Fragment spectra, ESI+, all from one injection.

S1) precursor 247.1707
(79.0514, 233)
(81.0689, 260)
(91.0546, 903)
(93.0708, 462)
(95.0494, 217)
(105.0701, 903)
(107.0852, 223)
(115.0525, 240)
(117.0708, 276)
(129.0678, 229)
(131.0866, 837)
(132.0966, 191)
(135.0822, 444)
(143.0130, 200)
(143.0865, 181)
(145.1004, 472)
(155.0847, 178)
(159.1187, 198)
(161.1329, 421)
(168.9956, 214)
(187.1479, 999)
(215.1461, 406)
Ion formula C16H23O2+; adduct and structure open. Likely class: Prenol lipids. Estimated probability 0.93. It comes off at 4.3 min.

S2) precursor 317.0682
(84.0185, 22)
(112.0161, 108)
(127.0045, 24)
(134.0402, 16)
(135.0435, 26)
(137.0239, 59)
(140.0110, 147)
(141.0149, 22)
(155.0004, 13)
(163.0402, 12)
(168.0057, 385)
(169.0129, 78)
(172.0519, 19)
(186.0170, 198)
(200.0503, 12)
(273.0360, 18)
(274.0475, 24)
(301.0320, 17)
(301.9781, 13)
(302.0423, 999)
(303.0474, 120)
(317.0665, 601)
Ion formula C16H13O7+; adduct and structure open. Likely class: Flavonoids. Estimated probability 1.00. It comes off at 2.7 min.

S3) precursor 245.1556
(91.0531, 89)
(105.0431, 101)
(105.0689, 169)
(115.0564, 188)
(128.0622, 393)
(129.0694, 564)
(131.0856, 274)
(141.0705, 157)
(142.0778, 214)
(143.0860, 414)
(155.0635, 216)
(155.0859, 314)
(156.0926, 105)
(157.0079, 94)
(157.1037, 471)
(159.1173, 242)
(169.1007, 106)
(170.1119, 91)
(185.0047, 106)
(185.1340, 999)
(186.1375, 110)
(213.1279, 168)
Ion formula C16H21O2+; adduct and structure open. Estimated probability 1.00. It comes off at 3.5 min.

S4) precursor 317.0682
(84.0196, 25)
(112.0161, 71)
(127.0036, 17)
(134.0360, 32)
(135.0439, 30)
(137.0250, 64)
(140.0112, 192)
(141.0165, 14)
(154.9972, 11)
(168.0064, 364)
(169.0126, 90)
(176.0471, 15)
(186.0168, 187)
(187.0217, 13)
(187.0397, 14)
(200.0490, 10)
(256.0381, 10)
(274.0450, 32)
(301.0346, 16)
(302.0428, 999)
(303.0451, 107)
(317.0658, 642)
Ion formula C16H13O7+; adduct and structure open. Likely class: Flavonoids. Estimated probability 1.00. It comes off at 2.7 min.

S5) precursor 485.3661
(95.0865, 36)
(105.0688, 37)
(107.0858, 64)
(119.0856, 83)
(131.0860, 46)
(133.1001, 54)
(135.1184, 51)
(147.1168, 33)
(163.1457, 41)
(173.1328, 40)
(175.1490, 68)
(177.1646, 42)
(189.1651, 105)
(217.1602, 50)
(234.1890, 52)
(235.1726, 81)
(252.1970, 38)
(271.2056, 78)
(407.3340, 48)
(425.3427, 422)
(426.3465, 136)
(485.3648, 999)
Ion formula C31H49O4+; adduct and structure open. Likely class: Prenol lipids. Estimated probability 1.00. It comes off at 4.5 min.

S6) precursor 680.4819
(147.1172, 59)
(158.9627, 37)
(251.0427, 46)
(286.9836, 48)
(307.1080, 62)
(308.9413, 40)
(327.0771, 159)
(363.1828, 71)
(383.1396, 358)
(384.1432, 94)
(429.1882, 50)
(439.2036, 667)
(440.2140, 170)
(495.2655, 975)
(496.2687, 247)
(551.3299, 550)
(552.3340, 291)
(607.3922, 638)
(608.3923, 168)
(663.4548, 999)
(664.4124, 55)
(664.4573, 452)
Ion formula C42H67NO4P+; adduct and structure open. Likely class: Organic phosphoric acids and derivatives. Estimated probability 0.94. It comes off at 6.9 min.

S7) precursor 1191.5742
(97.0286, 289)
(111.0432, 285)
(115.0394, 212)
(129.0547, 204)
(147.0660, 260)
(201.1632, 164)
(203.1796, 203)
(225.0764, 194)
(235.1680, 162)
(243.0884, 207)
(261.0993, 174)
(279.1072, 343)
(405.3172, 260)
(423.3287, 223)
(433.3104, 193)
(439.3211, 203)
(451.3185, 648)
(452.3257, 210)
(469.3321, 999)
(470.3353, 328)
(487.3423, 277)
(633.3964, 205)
Ion formula C57H91O26+; adduct and structure open. Likely class: Prenol lipids. Estimated probability 1.00. It comes off at 2.8 min.

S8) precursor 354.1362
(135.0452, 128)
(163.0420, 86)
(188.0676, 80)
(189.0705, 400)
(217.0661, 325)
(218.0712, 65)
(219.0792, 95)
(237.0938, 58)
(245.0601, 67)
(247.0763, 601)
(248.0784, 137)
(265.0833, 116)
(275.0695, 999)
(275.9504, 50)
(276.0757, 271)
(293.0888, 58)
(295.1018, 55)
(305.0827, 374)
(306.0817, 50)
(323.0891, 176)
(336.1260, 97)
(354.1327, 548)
Ion formula C20H20NO5+; adduct and structure open. Likely class: Benzophenanthridine alkaloids. Estimated probability 1.00. It comes off at 2.4 min.

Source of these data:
Mass spectrometer: Maxis II HD Bruker q-TOF
Run type: standard
Study: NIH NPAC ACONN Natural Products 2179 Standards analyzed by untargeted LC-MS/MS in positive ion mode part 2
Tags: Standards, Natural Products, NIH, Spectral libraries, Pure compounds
